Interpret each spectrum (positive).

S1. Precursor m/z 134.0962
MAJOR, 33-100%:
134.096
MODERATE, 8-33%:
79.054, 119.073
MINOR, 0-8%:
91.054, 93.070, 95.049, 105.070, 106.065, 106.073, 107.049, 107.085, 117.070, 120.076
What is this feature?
Ion formula C9H12N+; adduct and structure open. May be an in-source fragment. (p = 1.00). Elutes at 266 s.
Peak assignments: m/z 134.096 C9H12N+ precursor; m/z 119.073 C8H9N+•; m/z 117.070 C9H9+ (loss of NH3); m/z 107.085 C8H11+ (loss of HCN); m/z 106.065 C7H8N+ (loss of C2H4); m/z 105.070 C8H9+ (loss of CH3N); m/z 93.070 C7H9+ (loss of C2H3N); m/z 91.054 C7H7+ (loss of C2H5N); m/z 79.054 C6H7+ (loss of C3H5N)

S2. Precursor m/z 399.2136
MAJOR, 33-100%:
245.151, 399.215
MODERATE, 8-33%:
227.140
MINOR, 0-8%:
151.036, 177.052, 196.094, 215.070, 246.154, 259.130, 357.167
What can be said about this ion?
Likely formula C22H32O5 ([M+Na]+, ion C22H32NaO5+). (p = 0.91). Elutes at 267 s.
Peak assignments: m/z 399.215 C22H32NaO5+ precursor; m/z 357.167 C19H26NaO5+ (loss of C3H6); m/z 259.130 C14H20NaO3+ (loss of C8H12O2); m/z 245.151 C14H22NaO2+ (loss of C8H10O3); m/z 227.140 C14H20NaO+ (loss of C8H12O4); m/z 215.070 C13H11O3+ (loss of C9H21NaO2); m/z 177.052 C8H10NaO3+; m/z 151.036 C6H8NaO3+

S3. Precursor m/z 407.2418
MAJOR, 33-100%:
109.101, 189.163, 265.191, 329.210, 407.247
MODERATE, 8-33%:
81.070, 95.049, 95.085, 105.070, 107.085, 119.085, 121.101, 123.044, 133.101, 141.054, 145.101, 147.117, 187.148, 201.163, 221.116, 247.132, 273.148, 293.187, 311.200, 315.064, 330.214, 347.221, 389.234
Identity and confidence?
Likely formula C23H34O6 ([M+H]+, ion C23H35O6+). (p = 0.95). Elutes at 267 s.
Peak assignments: m/z 407.247 C23H35O6+ precursor; m/z 347.221 C21H31O4+ (loss of C2H4O2); m/z 329.210 C21H29O3+ (loss of C2H6O3); m/z 311.200 C21H27O2+ (loss of C2H8O4); m/z 273.148 C17H21O3+ (loss of C6H14O3); m/z 247.132 C15H19O3+ (loss of C8H16O3); m/z 221.116 C13H17O3+ (loss of C10H18O3); m/z 201.163 C15H21+; m/z 189.163 C14H21+; m/z 187.148 C14H19+; m/z 147.117 C11H15+; m/z 145.101 C11H13+; m/z 141.054 C7H9O3+; m/z 133.101 C10H13+; m/z 123.044 C7H7O2+; m/z 121.101 C9H13+; m/z 119.085 C9H11+; m/z 109.101 C8H13+; m/z 107.085 C8H11+; m/z 105.070 C8H9+; m/z 95.085 C7H11+; m/z 95.049 C6H7O+; m/z 81.070 C6H9+

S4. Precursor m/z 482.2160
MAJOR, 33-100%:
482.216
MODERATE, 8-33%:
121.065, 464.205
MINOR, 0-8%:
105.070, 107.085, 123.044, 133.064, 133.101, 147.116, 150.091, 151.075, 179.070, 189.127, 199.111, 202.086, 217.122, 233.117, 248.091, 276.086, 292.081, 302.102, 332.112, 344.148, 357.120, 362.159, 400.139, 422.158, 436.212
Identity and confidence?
Likely formula C27H31NO7 ([M+H]+, ion C27H32NO7+). (p = 0.78). Elutes at 268 s.
Peak assignments: m/z 482.216 C27H32NO7+ precursor; m/z 464.205 C27H30NO6+ (loss of H2O); m/z 436.212 C26H30NO5+ (loss of CH2O2); m/z 422.158 C24H24NO6+ (loss of C3H8O); m/z 400.139 C21H22NO7+ (loss of C6H10); m/z 362.159 C19H24NO6+ (loss of C8H8O); m/z 357.120 C19H19NO6+•; m/z 344.148 C19H22NO5+ (loss of C8H10O2); m/z 332.112 C17H18NO6+ (loss of C10H14O); m/z 302.102 C16H16NO5+ (loss of C11H16O2); m/z 292.081 C14H14NO6+ (loss of C13H18O); m/z 276.086 C14H14NO5+; m/z 248.091 C13H14NO4+; m/z 233.117 C14H17O3+; m/z 217.122 C14H17O2+; m/z 202.086 C12H12NO2+; m/z 199.111 C14H15O+; m/z 189.127 C13H17O+; m/z 179.070 C10H11O3+; m/z 151.075 C9H11O2+; m/z 150.091 C9H12NO+; m/z 147.116 C11H15+; m/z 133.101 C10H13+; m/z 133.064 C9H9O+; m/z 123.044 C7H7O2+; m/z 121.065 C8H9O+; m/z 107.085 C8H11+; m/z 105.070 C8H9+

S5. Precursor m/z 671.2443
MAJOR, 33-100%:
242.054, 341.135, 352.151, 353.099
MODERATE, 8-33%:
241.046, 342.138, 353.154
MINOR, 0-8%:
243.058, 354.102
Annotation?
Unassigned. Elutes at 268 s.

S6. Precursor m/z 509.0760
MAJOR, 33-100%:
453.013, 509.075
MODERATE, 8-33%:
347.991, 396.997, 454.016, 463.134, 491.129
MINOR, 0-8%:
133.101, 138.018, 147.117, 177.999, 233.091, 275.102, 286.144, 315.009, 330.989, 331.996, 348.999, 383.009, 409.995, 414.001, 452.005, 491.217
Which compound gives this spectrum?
Not annotated. Elutes at 269 s.

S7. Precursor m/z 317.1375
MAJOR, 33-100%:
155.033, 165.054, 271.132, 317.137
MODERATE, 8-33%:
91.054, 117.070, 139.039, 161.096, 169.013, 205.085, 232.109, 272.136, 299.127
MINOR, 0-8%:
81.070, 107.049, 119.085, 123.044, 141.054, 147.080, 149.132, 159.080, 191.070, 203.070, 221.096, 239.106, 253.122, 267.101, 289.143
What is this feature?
Ion formula C18H21O5+; adduct and structure open. (p = 1.00). Elutes at 270 s.
Peak assignments: m/z 317.137 C18H21O5+ precursor; m/z 299.127 C18H19O4+ (loss of H2O); m/z 289.143 C17H21O4+ (loss of CO); m/z 271.132 C17H19O3+ (loss of CH2O2); m/z 267.101 C17H15O3+ (loss of CH6O2); m/z 253.122 C17H17O2+ (loss of CH2O2 + H2O); m/z 239.106 C16H15O2+ (loss of C2H6O3); m/z 232.109 C14H16O3+•; m/z 221.096 C16H13O+ (loss of C2H8O4); m/z 205.085 C12H13O3+ (loss of C6H8O2); m/z 203.070 C12H11O3+ (loss of C6H10O2); m/z 191.070 C11H11O3+ (loss of C7H10O2); m/z 169.013 C7H5O5+ (loss of C11H16); m/z 165.054 C9H9O3+ (loss of C9H12O2); m/z 161.096 C11H13O+ (loss of C7H8O4); m/z 159.080 C11H11O+ (loss of C7H10O4); m/z 155.033 C7H7O4+ (loss of C11H14O); m/z 149.132 C11H17+ (loss of C7H4O5); m/z 147.080 C10H11O+ (loss of C8H10O4); m/z 141.054 C7H9O3+ (loss of C11H12O2); m/z 139.039 C7H7O3+ (loss of C11H14O2); m/z 123.044 C7H7O2+ (loss of C11H14O3); m/z 119.085 C9H11+ (loss of C9H10O5); m/z 117.070 C9H9+; m/z 107.049 C7H7O+; m/z 91.054 C7H7+; m/z 81.070 C6H9+

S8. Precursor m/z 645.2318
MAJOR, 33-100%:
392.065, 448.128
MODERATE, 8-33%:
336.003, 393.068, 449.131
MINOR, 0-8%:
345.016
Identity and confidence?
No annotation. Elutes at 270 s.

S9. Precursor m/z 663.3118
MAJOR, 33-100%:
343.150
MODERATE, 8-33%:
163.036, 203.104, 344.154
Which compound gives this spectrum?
Ion formula C36H48NaO10+; adduct and structure open. (p = 0.92). Elutes at 271 s.
Peak assignments: m/z 343.150 C18H24NaO5+; m/z 203.104 C11H16NaO2+; m/z 163.036 C7H8NaO3+

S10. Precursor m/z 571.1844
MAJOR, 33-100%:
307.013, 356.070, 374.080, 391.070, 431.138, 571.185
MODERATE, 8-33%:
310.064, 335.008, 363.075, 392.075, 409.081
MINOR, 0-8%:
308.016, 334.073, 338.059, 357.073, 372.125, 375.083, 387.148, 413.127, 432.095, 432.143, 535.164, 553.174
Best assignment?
Best formula C25H24F2N8O6 as [M+H]+; not identified further. Elutes at 271 s.
Peak assignments: m/z 571.185 C25H25F2N8O6+ precursor; m/z 553.174 C25H23F2N8O5+ (loss of H2O); m/z 535.164 C25H21F2N8O4+ (loss of 2 H2O)

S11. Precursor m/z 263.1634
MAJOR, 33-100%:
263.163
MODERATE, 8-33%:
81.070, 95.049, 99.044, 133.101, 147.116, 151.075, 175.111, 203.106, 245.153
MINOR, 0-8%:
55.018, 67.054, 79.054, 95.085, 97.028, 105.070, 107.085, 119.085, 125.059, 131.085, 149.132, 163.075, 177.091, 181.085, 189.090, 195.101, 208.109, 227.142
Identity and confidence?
Ion formula C16H23O3+; adduct and structure open. (p = 0.99). Elutes at 276 s.
Peak assignments: m/z 263.163 C16H23O3+ precursor; m/z 245.153 C16H21O2+ (loss of H2O); m/z 227.142 C16H19O+ (loss of 2 H2O); m/z 208.109 C12H16O3+•; m/z 203.106 C13H15O2+ (loss of C3H8O); m/z 195.101 C11H15O3+ (loss of C5H8); m/z 189.090 C12H13O2+ (loss of C4H10O); m/z 181.085 C10H13O3+ (loss of C6H10); m/z 177.091 C11H13O2+ (loss of C5H10O); m/z 175.111 C12H15O+ (loss of C4H8O2); m/z 163.075 C10H11O2+ (loss of C6H12O); m/z 151.075 C9H11O2+ (loss of C7H12O); m/z 149.132 C11H17+ (loss of C5H6O3); m/z 147.116 C11H15+ (loss of C5H8O3); m/z 133.101 C10H13+ (loss of C6H10O3); m/z 131.085 C10H11+ (loss of C6H12O3); m/z 125.059 C7H9O2+ (loss of C9H14O); m/z 119.085 C9H11+ (loss of C7H12O3); m/z 107.085 C8H11+ (loss of C8H12O3); m/z 105.070 C8H9+ (loss of C8H14O3); m/z 99.044 C5H7O2+ (loss of C11H16O); m/z 97.028 C5H5O2+ (loss of C11H18O); m/z 95.085 C7H11+ (loss of C9H12O3); m/z 95.049 C6H7O+ (loss of C10H16O2); m/z 81.070 C6H9+ (loss of C10H14O3); m/z 79.054 C6H7+ (loss of C10H16O3); m/z 67.054 C5H7+ (loss of C11H16O3); m/z 55.018 C3H3O+

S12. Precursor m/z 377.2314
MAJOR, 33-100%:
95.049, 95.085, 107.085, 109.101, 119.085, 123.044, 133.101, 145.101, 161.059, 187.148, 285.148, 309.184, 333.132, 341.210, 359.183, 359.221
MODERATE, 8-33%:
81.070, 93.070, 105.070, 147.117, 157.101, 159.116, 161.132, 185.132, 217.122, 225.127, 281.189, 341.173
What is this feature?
Ion formula C22H33O5+; adduct and structure open. Class: Prenol lipids. (p = 1.00). Elutes at 276 s.
Peak assignments: m/z 359.221 C22H31O4+ (loss of H2O); m/z 341.210 C22H29O3+ (loss of 2 H2O); m/z 309.184 C21H25O2+ (loss of CH8O3); m/z 281.189 C20H25O+ (loss of C2H8O4); m/z 217.122 C14H17O2+ (loss of C8H16O3); m/z 187.148 C14H19+ (loss of C8H14O5); m/z 185.132 C14H17+ (loss of C8H16O5); m/z 161.132 C12H17+; m/z 161.059 C10H9O2+; m/z 159.116 C12H15+; m/z 157.101 C12H13+; m/z 147.117 C11H15+; m/z 145.101 C11H13+; m/z 133.101 C10H13+; m/z 123.044 C7H7O2+; m/z 119.085 C9H11+; m/z 109.101 C8H13+; m/z 107.085 C8H11+; m/z 105.070 C8H9+; m/z 95.085 C7H11+; m/z 95.049 C6H7O+; m/z 93.070 C7H9+; m/z 81.070 C6H9+

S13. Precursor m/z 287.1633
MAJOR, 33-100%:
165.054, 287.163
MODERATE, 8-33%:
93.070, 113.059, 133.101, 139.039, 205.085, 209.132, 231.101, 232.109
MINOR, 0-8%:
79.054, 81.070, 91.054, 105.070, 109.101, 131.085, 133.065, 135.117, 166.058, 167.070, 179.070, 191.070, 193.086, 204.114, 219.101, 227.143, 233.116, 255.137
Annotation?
Ion formula C18H23O3+; adduct and structure open. (p = 0.99). Elutes at 277 s.
Peak assignments: m/z 287.163 C18H23O3+ precursor; m/z 255.137 C17H19O2+ (loss of CH4O); m/z 233.116 C14H17O3+ (loss of C4H6); m/z 232.109 C14H16O3+•; m/z 231.101 C14H15O3+ (loss of C4H8); m/z 227.143 C16H19O+ (loss of C2H4O2); m/z 219.101 C13H15O3+ (loss of C5H8); m/z 209.132 C16H17+ (loss of C2H6O3); m/z 205.085 C12H13O3+ (loss of C6H10); m/z 193.086 C11H13O3+ (loss of C7H10); m/z 191.070 C11H11O3+ (loss of C7H12); m/z 179.070 C10H11O3+ (loss of C8H12); m/z 167.070 C9H11O3+ (loss of C9H12); m/z 165.054 C9H9O3+ (loss of C9H14); m/z 139.039 C7H7O3+ (loss of C11H16); m/z 135.117 C10H15+ (loss of C8H8O3); m/z 133.101 C10H13+ (loss of C8H10O3); m/z 133.065 C9H9O+ (loss of C9H14O2); m/z 131.085 C10H11+ (loss of C8H12O3); m/z 113.059 C6H9O2+ (loss of C12H14O); m/z 109.101 C8H13+ (loss of C10H10O3); m/z 105.070 C8H9+ (loss of C10H14O3); m/z 93.070 C7H9+ (loss of C11H14O3); m/z 91.054 C7H7+ (loss of C11H16O3); m/z 81.070 C6H9+; m/z 79.054 C6H7+

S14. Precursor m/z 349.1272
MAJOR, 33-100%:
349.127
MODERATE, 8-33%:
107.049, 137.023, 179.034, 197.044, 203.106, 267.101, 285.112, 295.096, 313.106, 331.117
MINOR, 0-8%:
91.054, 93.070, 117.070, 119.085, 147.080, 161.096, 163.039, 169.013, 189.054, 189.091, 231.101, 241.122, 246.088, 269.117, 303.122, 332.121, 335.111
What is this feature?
Ion formula C18H21O7+; adduct and structure open. (p = 0.98). Elutes at 278 s.
Peak assignments: m/z 349.127 C18H21O7+ precursor; m/z 335.111 C17H19O7+ (loss of CH2); m/z 331.117 C18H19O6+ (loss of H2O); m/z 313.106 C18H17O5+ (loss of 2 H2O); m/z 303.122 C17H19O5+ (loss of CH2O2); m/z 295.096 C18H15O4+ (loss of 3 H2O); m/z 285.112 C17H17O4+ (loss of CH2O2 + H2O); m/z 269.117 C17H17O3+ (loss of CH4O4); m/z 267.101 C17H15O3+ (loss of CH6O4); m/z 246.088 C14H14O4+•; m/z 241.122 C16H17O2+ (loss of C2H4O5); m/z 231.101 C14H15O3+ (loss of C4H6O4); m/z 203.106 C13H15O2+ (loss of C5H6O5); m/z 197.044 C9H9O5+ (loss of C9H12O2); m/z 189.091 C12H13O2+ (loss of C6H8O5); m/z 189.054 C11H9O3+ (loss of C7H12O4); m/z 179.034 C9H7O4+ (loss of C9H14O3); m/z 169.013 C7H5O5+ (loss of C11H16O2); m/z 163.039 C9H7O3+ (loss of C9H14O4); m/z 161.096 C11H13O+ (loss of C7H8O6); m/z 147.080 C10H11O+; m/z 137.023 C7H5O3+; m/z 119.085 C9H11+; m/z 117.070 C9H9+; m/z 107.049 C7H7O+; m/z 93.070 C7H9+; m/z 91.054 C7H7+

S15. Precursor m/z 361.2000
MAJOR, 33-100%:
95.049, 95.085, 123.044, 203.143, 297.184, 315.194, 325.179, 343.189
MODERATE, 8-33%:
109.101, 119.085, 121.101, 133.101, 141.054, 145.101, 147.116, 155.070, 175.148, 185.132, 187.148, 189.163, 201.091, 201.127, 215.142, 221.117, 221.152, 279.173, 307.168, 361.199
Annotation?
Ion formula C21H29O5+; adduct and structure open. (p = 1.00). Elutes at 278 s.
Peak assignments: m/z 361.199 C21H29O5+ precursor; m/z 343.189 C21H27O4+ (loss of H2O); m/z 325.179 C21H25O3+ (loss of 2 H2O); m/z 315.194 C20H27O3+ (loss of CH2O2); m/z 307.168 C21H23O2+ (loss of 3 H2O); m/z 297.184 C20H25O2+ (loss of CH2O2 + H2O); m/z 279.173 C20H23O+ (loss of CH6O4); m/z 221.152 C14H21O2+ (loss of C7H8O3); m/z 221.117 C13H17O3+ (loss of C8H12O2); m/z 215.142 C15H19O+ (loss of C6H10O4); m/z 203.143 C14H19O+ (loss of C7H10O4); m/z 201.127 C14H17O+ (loss of C7H12O4); m/z 201.091 C13H13O2+ (loss of C8H16O3); m/z 189.163 C14H21+ (loss of C7H8O5); m/z 187.148 C14H19+ (loss of C7H10O5); m/z 185.132 C14H17+ (loss of C7H12O5); m/z 175.148 C13H19+ (loss of C8H10O5); m/z 155.070 C8H11O3+; m/z 147.116 C11H15+; m/z 145.101 C11H13+; m/z 141.054 C7H9O3+; m/z 133.101 C10H13+; m/z 123.044 C7H7O2+; m/z 121.101 C9H13+; m/z 119.085 C9H11+; m/z 109.101 C8H13+; m/z 95.085 C7H11+; m/z 95.049 C6H7O+

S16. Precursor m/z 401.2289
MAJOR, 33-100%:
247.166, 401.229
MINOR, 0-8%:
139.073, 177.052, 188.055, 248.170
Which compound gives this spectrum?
Likely formula C22H34O5 ([M+Na]+, ion C22H34NaO5+). (p = 0.97). Elutes at 280 s.
Peak assignments: m/z 401.229 C22H34NaO5+ precursor; m/z 247.166 C14H24NaO2+ (loss of C8H10O3); m/z 177.052 C8H10NaO3+; m/z 139.073 C6H12NaO2+
Chance of each structure for C22H34O5 [M+Na]+: 0.09 Tricycloalternarene 7b, COC1CCC2=C(CC3C(C(C)CCC(O)C(C)(C)O)=CCC3(C)O2)C1=O; 0.07 Tricycloalternarene 7a, COC1CCC(=O)C2=C1OC1(C)CC=C(C(C)CCC(O)C(C)(C)O)C1C2; 0.84 other

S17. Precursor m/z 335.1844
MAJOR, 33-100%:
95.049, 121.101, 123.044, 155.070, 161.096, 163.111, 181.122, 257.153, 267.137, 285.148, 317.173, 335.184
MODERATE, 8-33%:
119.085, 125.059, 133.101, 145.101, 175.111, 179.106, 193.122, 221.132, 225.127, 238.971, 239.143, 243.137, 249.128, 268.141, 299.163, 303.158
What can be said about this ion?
Ion formula C19H27O5+; adduct and structure open. (p = 1.00). Elutes at 280 s.
Peak assignments: m/z 335.184 C19H27O5+ precursor; m/z 317.173 C19H25O4+ (loss of H2O); m/z 303.158 C18H23O4+ (loss of CH4O); m/z 299.163 C19H23O3+ (loss of 2 H2O); m/z 285.148 C18H21O3+ (loss of CH6O2); m/z 267.137 C18H19O2+ (loss of CH8O3); m/z 257.153 C17H21O2+ (loss of C2H6O3); m/z 249.128 C18H17O+ (loss of CH10O4); m/z 243.137 C16H19O2+ (loss of C3H8O3); m/z 239.143 C17H19O+ (loss of C2H8O4); m/z 225.127 C16H17O+ (loss of C3H10O4); m/z 221.132 C17H17+ (loss of C2H10O5); m/z 193.122 C12H17O2+ (loss of C7H10O3); m/z 181.122 C11H17O2+ (loss of C8H10O3); m/z 179.106 C11H15O2+ (loss of C8H12O3); m/z 175.111 C12H15O+ (loss of C7H12O4); m/z 163.111 C11H15O+ (loss of C8H12O4); m/z 161.096 C11H13O+ (loss of C8H14O4); m/z 155.070 C8H11O3+ (loss of C11H16O2); m/z 145.101 C11H13+ (loss of C8H14O5); m/z 133.101 C10H13+; m/z 125.059 C7H9O2+; m/z 123.044 C7H7O2+; m/z 121.101 C9H13+; m/z 119.085 C9H11+; m/z 95.049 C6H7O+

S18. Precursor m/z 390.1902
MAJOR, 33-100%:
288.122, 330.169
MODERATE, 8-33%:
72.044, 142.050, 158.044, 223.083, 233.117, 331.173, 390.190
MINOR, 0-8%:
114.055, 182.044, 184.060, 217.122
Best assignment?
Likely formula C21H27NO6 ([M+H]+, ion C21H28NO6+). (p = 0.92). Elutes at 281 s.
Peak assignments: m/z 390.190 C21H28NO6+ precursor; m/z 330.169 C19H24NO4+ (loss of C2H4O2); m/z 288.122 C16H18NO4+ (loss of C5H10O2); m/z 233.117 C14H17O3+ (loss of C7H11NO3); m/z 217.122 C14H17O2+ (loss of C7H11NO4); m/z 184.060 C8H10NO4+; m/z 182.044 C8H8NO4+; m/z 158.044 C6H8NO4+; m/z 142.050 C6H8NO3+; m/z 114.055 C5H8NO2+; m/z 72.044 C3H6NO+

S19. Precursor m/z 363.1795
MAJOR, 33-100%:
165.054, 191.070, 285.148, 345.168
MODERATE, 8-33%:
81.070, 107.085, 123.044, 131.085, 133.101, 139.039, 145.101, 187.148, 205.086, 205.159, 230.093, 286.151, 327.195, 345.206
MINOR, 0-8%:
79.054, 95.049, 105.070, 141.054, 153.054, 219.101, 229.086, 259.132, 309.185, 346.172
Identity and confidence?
Likely formula C20H26O6 ([M+H]+, ion C20H27O6+). (p = 0.94). Elutes at 282 s.
Peak assignments: m/z 345.168 C20H25O5+ (loss of H2O); m/z 285.148 C18H21O3+ (loss of C2H6O3); m/z 259.132 C16H19O3+ (loss of C4H8O3); m/z 230.093 C14H14O3+•; m/z 229.086 C14H13O3+ (loss of C6H14O3); m/z 219.101 C13H15O3+ (loss of C7H12O3); m/z 205.159 C14H21O+ (loss of C6H6O5); m/z 205.086 C12H13O3+ (loss of C8H14O3); m/z 191.070 C11H11O3+ (loss of C9H16O3); m/z 187.148 C14H19+ (loss of C6H8O6); m/z 165.054 C9H9O3+ (loss of C11H18O3); m/z 153.054 C8H9O3+; m/z 145.101 C11H13+; m/z 141.054 C7H9O3+; m/z 139.039 C7H7O3+; m/z 133.101 C10H13+; m/z 131.085 C10H11+; m/z 123.044 C7H7O2+; m/z 107.085 C8H11+; m/z 105.070 C8H9+; m/z 95.049 C6H7O+; m/z 81.070 C6H9+; m/z 79.054 C6H7+

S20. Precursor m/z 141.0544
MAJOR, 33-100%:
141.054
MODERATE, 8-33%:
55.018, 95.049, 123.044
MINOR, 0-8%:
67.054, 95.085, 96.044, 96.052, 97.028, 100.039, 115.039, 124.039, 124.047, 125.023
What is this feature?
Ion formula C7H9O3+; adduct and structure open. (p = 1.00). Elutes at 282 s.
Peak assignments: m/z 141.054 C7H9O3+ precursor; m/z 125.023 C6H5O3+ (loss of CH4); m/z 123.044 C7H7O2+ (loss of H2O); m/z 115.039 C5H7O3+ (loss of C2H2); m/z 97.028 C5H5O2+ (loss of C2H4O); m/z 95.049 C6H7O+ (loss of CH2O2); m/z 67.054 C5H7+ (loss of C2H2O3); m/z 55.018 C3H3O+ (loss of C4H6O2)

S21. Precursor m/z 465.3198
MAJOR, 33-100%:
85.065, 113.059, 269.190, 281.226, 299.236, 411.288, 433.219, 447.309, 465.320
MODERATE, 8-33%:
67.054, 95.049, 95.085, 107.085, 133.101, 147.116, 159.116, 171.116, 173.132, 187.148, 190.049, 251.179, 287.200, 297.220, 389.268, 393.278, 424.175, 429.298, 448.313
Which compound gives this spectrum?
Ion formula C27H45O6+; adduct and structure open. (p = 0.99). Elutes at 283 s.
Peak assignments: m/z 465.320 C27H45O6+ precursor; m/z 447.309 C27H43O5+ (loss of H2O); m/z 429.298 C27H41O4+ (loss of 2 H2O); m/z 411.288 C27H39O3+ (loss of 3 H2O); m/z 393.278 C27H37O2+ (loss of H8O4); m/z 389.268 C24H37O4+ (loss of C3H8O2); m/z 299.236 C21H31O+ (loss of C6H14O5); m/z 287.200 C19H27O2+ (loss of C8H18O4); m/z 251.179 C19H23+; m/z 187.148 C14H19+; m/z 173.132 C13H17+; m/z 171.116 C13H15+; m/z 159.116 C12H15+; m/z 147.116 C11H15+; m/z 133.101 C10H13+; m/z 113.059 C6H9O2+; m/z 107.085 C8H11+; m/z 95.085 C7H11+; m/z 95.049 C6H7O+; m/z 85.065 C5H9O+; m/z 67.054 C5H7+

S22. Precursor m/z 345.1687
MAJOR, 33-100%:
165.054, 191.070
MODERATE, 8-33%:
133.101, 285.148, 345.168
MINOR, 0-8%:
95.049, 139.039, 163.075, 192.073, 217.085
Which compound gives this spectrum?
Ion formula C20H25O5+; adduct and structure open. (p = 1.00). Elutes at 285 s.
Peak assignments: m/z 345.168 C20H25O5+ precursor; m/z 285.148 C18H21O3+ (loss of C2H4O2); m/z 217.085 C13H13O3+ (loss of C7H12O2); m/z 191.070 C11H11O3+ (loss of C9H14O2); m/z 165.054 C9H9O3+ (loss of C11H16O2); m/z 163.075 C10H11O2+ (loss of C10H14O3); m/z 139.039 C7H7O3+; m/z 133.101 C10H13+; m/z 95.049 C6H7O+

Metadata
Source: Alternaria
Mass spectrometer: Q Exactive
Sample: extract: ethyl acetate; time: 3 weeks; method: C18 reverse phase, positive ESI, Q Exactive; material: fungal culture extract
Data set: Chemical and Genetic Fungal Diversity
Accession: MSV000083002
